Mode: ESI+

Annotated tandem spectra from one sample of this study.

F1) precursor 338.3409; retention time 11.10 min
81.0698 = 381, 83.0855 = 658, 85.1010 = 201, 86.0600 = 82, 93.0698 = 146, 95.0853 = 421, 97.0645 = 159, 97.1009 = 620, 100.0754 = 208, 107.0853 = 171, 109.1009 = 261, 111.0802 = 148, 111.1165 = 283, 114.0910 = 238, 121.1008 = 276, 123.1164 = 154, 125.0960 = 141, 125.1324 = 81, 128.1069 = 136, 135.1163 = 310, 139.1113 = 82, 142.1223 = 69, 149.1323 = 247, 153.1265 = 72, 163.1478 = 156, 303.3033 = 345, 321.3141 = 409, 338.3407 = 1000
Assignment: Composition C22H44NO+; not identified further. Class: Fatty Acyls. Confidence 1.00.
Annotated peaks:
- 81.0698 = C6H9+
- 83.0855 = C6H11+
- 85.1010 = C6H13+
- 86.0600 = C4H8NO+
- 93.0698 = C7H9+
- 95.0853 = C7H11+
- 97.0645 = C6H9O+
- 97.1009 = C7H13+
- 100.0754 = C5H10NO+
- 107.0853 = C8H11+
- 109.1009 = C8H13+
- 111.0802 = C7H11O+
- 111.1165 = C8H15+
- 114.0910 = C6H12NO+
- 121.1008 = C9H13+
- 123.1164 = C9H15+
- 125.0960 = C8H13O+
- 125.1324 = C9H17+
- 128.1069 = C7H14NO+
- 135.1163 = C10H15+
- 139.1113 = C9H15O+ (C13H29N lost)
- 142.1223 = C8H16NO+ (C14H28 lost)
- 149.1323 = C11H17+ (C11H27NO lost)
- 153.1265 = C10H17O+ (C12H27N lost)
- 163.1478 = C12H19+ (C10H25NO lost)
- 303.3033 = C22H39+ (H2O + NH3 lost)
- 321.3141 = C22H41O+ (NH3 lost)
- 338.3407 = precursor

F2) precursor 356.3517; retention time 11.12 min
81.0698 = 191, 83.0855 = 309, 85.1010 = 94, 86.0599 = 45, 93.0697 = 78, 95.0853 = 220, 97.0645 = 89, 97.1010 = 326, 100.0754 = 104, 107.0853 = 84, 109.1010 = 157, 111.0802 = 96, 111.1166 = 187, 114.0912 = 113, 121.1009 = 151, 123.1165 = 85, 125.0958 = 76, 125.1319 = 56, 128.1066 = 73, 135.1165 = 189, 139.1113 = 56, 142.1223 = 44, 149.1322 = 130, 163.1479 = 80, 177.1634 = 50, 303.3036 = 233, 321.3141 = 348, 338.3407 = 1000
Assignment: Composition C22H46NO2+; not identified further. Class: Fatty Acyls. Confidence 1.00.
Annotated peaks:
- 81.0698 = C6H9+
- 83.0855 = C6H11+
- 85.1010 = C6H13+
- 86.0599 = C4H8NO+
- 93.0697 = C7H9+
- 95.0853 = C7H11+
- 97.0645 = C6H9O+
- 97.1010 = C7H13+
- 100.0754 = C5H10NO+
- 107.0853 = C8H11+
- 109.1010 = C8H13+
- 111.0802 = C7H11O+
- 111.1166 = C8H15+
- 114.0912 = C6H12NO+
- 121.1009 = C9H13+
- 123.1165 = C9H15+
- 125.0958 = C8H13O+
- 125.1319 = C9H17+
- 128.1066 = C7H14NO+
- 135.1165 = C10H15+
- 139.1113 = C9H15O+
- 142.1223 = C8H16NO+
- 149.1322 = C11H17+
- 163.1479 = C12H19+ (C10H27NO2 lost)
- 177.1634 = C13H21+ (C9H25NO2 lost)
- 303.3036 = C22H39+ (2 H2O + NH3 lost)
- 321.3141 = C22H41O+ (H2O + NH3 lost)
- 338.3407 = C22H44NO+ (H2O lost)

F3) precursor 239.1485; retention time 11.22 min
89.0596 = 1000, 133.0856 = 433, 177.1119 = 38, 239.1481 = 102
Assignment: Composition C10H23O6+; not identified further. Class: Organooxygen compounds. Confidence 1.00.
Annotated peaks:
- 89.0596 = C4H9O2+ (C6H14O4 lost)
- 133.0856 = C6H13O3+ (C4H10O3 lost)
- 239.1481 = precursor

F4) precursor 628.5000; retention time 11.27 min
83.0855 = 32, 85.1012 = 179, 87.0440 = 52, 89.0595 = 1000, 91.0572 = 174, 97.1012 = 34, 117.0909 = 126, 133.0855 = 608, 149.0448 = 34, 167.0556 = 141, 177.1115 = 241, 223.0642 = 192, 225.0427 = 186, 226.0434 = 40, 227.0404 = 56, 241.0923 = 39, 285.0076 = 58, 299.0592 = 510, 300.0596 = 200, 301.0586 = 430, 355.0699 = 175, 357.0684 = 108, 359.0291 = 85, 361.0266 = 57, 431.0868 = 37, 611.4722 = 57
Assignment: C32H70NO10+; most likely C32H66O10 as [M+NH4]+. No structure assigned. Class: Organooxygen compounds. Confidence 0.91.
Possible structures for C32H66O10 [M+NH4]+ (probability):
- CCCCCCCCCCCCCCOCCOCCOCCOCCOCCOCCOCCOCCOCCO, p=0.30
- something else, p=0.70
Annotated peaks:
- 85.1012 = C6H13+
- 87.0440 = C4H7O2+
- 89.0595 = C4H9O2+
- 117.0909 = C6H13O2+
- 133.0855 = C6H13O3+
- 167.0556 = C5H11O6+
- 177.1115 = C8H17O4+
- 227.0404 = C6H11O9+
- 611.4722 = C32H67O10+ (NH3 lost)

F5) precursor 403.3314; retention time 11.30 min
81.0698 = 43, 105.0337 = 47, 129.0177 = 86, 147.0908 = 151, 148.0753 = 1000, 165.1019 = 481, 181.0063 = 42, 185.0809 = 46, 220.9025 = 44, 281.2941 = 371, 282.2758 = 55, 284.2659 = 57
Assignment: C25H43N2O2+; most likely C25H42N2O2 as [M+H]+. No structure assigned. Class: Benzene and substituted derivatives. Confidence 0.99.
Annotated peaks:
- 81.0698 = C6H9+
- 105.0337 = C7H5O+
- 147.0908 = C9H11N2+
- 148.0753 = C9H10NO+
- 165.1019 = C9H13N2O+
- 281.2941 = C18H37N2+ (C7H6O2 lost)

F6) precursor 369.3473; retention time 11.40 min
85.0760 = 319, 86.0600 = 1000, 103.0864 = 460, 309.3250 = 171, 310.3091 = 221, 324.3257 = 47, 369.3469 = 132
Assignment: C22H45N2O2+; most likely C22H44N2O2 as [M+H]+. No structure assigned. Confidence 0.98.
Possible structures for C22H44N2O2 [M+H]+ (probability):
- CCCCCCCCCCCCCCCCCC(=O)NCCNC(C)=O (in silico), p=0.17
- something else, p=0.83
Annotated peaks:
- 85.0760 = C4H9N2+
- 86.0600 = C4H8NO+
- 103.0864 = C4H11N2O+
- 309.3250 = C20H41N2+ (C2H4O2 lost)
- 310.3091 = C20H40NO+ (C2H5NO lost)
- 324.3257 = C21H42NO+ (CH3NO lost)
- 369.3469 = precursor

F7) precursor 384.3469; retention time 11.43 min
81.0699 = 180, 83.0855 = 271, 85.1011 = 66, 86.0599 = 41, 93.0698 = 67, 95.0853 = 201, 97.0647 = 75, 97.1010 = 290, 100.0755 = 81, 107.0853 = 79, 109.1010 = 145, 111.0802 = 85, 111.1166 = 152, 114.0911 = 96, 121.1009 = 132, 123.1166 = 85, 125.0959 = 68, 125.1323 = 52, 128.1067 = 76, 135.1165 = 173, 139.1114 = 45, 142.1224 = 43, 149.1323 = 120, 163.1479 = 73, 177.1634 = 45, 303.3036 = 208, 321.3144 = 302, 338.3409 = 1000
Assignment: C23H46NO3+; most likely C23H45NO3 as [M+H]+. No structure assigned. Confidence 0.98.
Possible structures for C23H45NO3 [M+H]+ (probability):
- 23-amino-23-oxotricosanoic acid, NC(=O)CCCCCCCCCCCCCCCCCCCCCC(=O)O, p=0.14
- something else, p=0.86
Annotated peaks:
- 81.0699 = C6H9+
- 83.0855 = C6H11+
- 85.1011 = C6H13+
- 86.0599 = C4H8NO+
- 93.0698 = C7H9+
- 95.0853 = C7H11+
- 97.0647 = C6H9O+
- 97.1010 = C7H13+
- 100.0755 = C5H10NO+
- 107.0853 = C8H11+
- 109.1010 = C8H13+
- 111.0802 = C7H11O+
- 111.1166 = C8H15+
- 114.0911 = C6H12NO+
- 121.1009 = C9H13+
- 123.1166 = C9H15+
- 125.0959 = C8H13O+
- 125.1323 = C9H17+
- 128.1067 = C7H14NO+
- 135.1165 = C10H15+
- 139.1114 = C9H15O+
- 142.1224 = C8H16NO+
- 149.1323 = C11H17+
- 163.1479 = C12H19+
- 177.1634 = C13H21+
- 303.3036 = C22H39+ (CH7NO3 lost)
- 321.3144 = C22H41O+ (CH5NO2 lost)
- 338.3409 = C22H44NO+ (CH2O2 lost)

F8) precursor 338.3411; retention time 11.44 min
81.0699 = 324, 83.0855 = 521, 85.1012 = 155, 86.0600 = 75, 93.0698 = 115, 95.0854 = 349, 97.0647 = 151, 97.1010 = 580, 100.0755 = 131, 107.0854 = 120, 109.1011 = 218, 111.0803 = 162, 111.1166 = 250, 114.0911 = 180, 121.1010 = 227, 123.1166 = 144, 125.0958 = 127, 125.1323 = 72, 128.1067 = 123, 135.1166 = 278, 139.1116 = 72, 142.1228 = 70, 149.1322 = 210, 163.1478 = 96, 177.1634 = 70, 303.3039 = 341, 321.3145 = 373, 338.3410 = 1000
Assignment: Composition C22H44NO+; not identified further. Class: Fatty Acyls. Confidence 1.00. May be an in-source fragment of F7.
Annotated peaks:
- 81.0699 = C6H9+
- 83.0855 = C6H11+
- 85.1012 = C6H13+
- 86.0600 = C4H8NO+
- 93.0698 = C7H9+
- 95.0854 = C7H11+
- 97.0647 = C6H9O+
- 97.1010 = C7H13+
- 100.0755 = C5H10NO+
- 107.0854 = C8H11+
- 109.1011 = C8H13+
- 111.0803 = C7H11O+
- 111.1166 = C8H15+
- 114.0911 = C6H12NO+
- 121.1010 = C9H13+
- 123.1166 = C9H15+
- 125.0958 = C8H13O+
- 125.1323 = C9H17+
- 128.1067 = C7H14NO+
- 135.1166 = C10H15+
- 139.1116 = C9H15O+ (C13H29N lost)
- 142.1228 = C8H16NO+ (C14H28 lost)
- 149.1322 = C11H17+ (C11H27NO lost)
- 163.1478 = C12H19+ (C10H25NO lost)
- 177.1634 = C13H21+ (C9H23NO lost)
- 303.3039 = C22H39+ (H2O + NH3 lost)
- 321.3145 = C22H41O+ (NH3 lost)
- 338.3410 = precursor
